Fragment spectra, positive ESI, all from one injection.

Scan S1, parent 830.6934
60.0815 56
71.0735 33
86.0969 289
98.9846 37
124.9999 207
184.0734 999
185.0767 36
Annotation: Lipid: PC O-40:1 (C48H96NO7P, [M+H]+). Sum composition; the individual chains are not resolved. Elutes at 3.4 min.
Assigned peaks: 184.0734 C5H15NO4P+ | 124.9999 C2H6O4P+ | 86.0969 C5H12N+ | 60.0815 C3H10N+

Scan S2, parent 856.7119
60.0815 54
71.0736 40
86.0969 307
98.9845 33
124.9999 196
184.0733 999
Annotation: [M+H]+ of PC O-42:2, C50H98NO7P (rule-based lipid annotation). Elutes at 3.3 min.
Assigned peaks: 184.0733 C5H15NO4P+ | 124.9999 C2H6O4P+ | 86.0969 C5H12N+ | 60.0815 C3H10N+

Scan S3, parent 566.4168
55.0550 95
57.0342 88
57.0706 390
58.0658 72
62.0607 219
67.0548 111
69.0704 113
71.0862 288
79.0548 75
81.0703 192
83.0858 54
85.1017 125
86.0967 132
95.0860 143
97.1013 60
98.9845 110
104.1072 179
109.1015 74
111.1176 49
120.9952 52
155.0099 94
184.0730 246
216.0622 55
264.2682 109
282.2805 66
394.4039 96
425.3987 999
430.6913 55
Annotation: The ion is C29H61NO7P+. Elutes at 3.4 min.
Assigned peaks: 425.3987 C27H53O3+ (loss of C2H8NO4P) | 394.4039 C26H52NO+ (loss of C3H9O6P) | 282.2805 C18H36NO+ | 264.2682 C18H34N+ | 184.0730 C5H15NO4P+ | 155.0099 C3H8O5P+ | 111.1176 C8H15+ | 109.1015 C8H13+ | 104.1072 C5H14NO+ | 98.9845 H4O4P+ | 97.1013 C7H13+ | 95.0860 C7H11+ | 86.0967 C5H12N+ | 85.1017 C6H13+ | 83.0858 C6H11+ | 81.0703 C6H9+ | 79.0548 C6H7+ | 71.0862 C5H11+ | 69.0704 C5H9+ | 67.0548 C5H7+ | 62.0607 C2H8NO+ | 58.0658 C3H8N+ | 57.0706 C4H9+ | 57.0342 C3H5O+ | 55.0550 C4H7+

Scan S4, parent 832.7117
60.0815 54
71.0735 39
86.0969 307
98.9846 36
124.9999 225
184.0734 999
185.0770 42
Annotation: Lipid: PC O-40:0 (C48H98NO7P, [M+H]+). Elutes at 3.4 min.
Assigned peaks: 184.0734 C5H15NO4P+ | 124.9999 C2H6O4P+ | 86.0969 C5H12N+ | 60.0815 C3H10N+

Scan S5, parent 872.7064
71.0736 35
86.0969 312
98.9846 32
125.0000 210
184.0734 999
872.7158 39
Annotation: Fragments are those of a phosphatidylcholine. Mass fits PC 42:1, C50H98NO8P, as [M+H]+. Sum composition; the individual chains are not resolved. Elutes at 3.5 min.
Assigned peaks: 872.7158 C50H99NO8P+ precursor | 184.0734 C5H15NO4P+ | 125.0000 C2H6O4P+ | 86.0969 C5H12N+

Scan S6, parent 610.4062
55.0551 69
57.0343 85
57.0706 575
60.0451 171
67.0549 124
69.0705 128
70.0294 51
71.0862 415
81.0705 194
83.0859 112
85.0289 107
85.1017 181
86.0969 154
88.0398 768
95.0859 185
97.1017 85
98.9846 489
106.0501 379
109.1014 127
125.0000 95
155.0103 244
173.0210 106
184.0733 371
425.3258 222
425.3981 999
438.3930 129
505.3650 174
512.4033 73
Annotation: Lipid LPS 24:0 (C30H60NO9P, [M+H]+); chains and positions are not fixed. Elutes at 3.3 min.
Assigned peaks: 505.3650 C27H54O6P+ (loss of C3H7NO3) | 425.3981 C27H53O3+ (loss of C3H8NO6P) | 425.3258 C25H45O5+ (loss of C5H16NO4P) | 184.0733 C5H15NO4P+ | 173.0210 C3H10O6P+ | 155.0103 C3H8O5P+ | 125.0000 C2H6O4P+ | 109.1014 C8H13+ | 106.0501 C3H8NO3+ | 98.9846 H4O4P+ | 97.1017 C7H13+ | 95.0859 C7H11+ | 88.0398 C3H6NO2+ | 86.0969 C5H12N+ | 85.1017 C6H13+ | 85.0289 C4H5O2+ | 83.0859 C6H11+ | 81.0705 C6H9+ | 71.0862 C5H11+ | 70.0294 C3H4NO+ | 69.0705 C5H9+ | 67.0549 C5H7+ | 60.0451 C2H6NO+ | 57.0706 C4H9+ | 57.0343 C3H5O+ | 55.0551 C4H7+

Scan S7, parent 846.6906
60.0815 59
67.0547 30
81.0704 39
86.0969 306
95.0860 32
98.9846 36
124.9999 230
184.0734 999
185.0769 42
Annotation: [M+H]+ of PC 40:0, C48H96NO8P (rule-based lipid annotation). Elutes at 3.7 min.
Assigned peaks: 184.0734 C5H15NO4P+ | 124.9999 C2H6O4P+ | 86.0969 C5H12N+ | 60.0815 C3H10N+

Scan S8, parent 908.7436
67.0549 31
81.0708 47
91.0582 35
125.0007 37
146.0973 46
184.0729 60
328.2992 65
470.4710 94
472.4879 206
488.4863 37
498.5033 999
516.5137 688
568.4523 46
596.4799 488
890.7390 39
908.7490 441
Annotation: No annotation. Elutes at 3.6 min.

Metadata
Acquired on: Q Exactive Plus
Method: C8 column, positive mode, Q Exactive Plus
Run type: pooled QC
Study: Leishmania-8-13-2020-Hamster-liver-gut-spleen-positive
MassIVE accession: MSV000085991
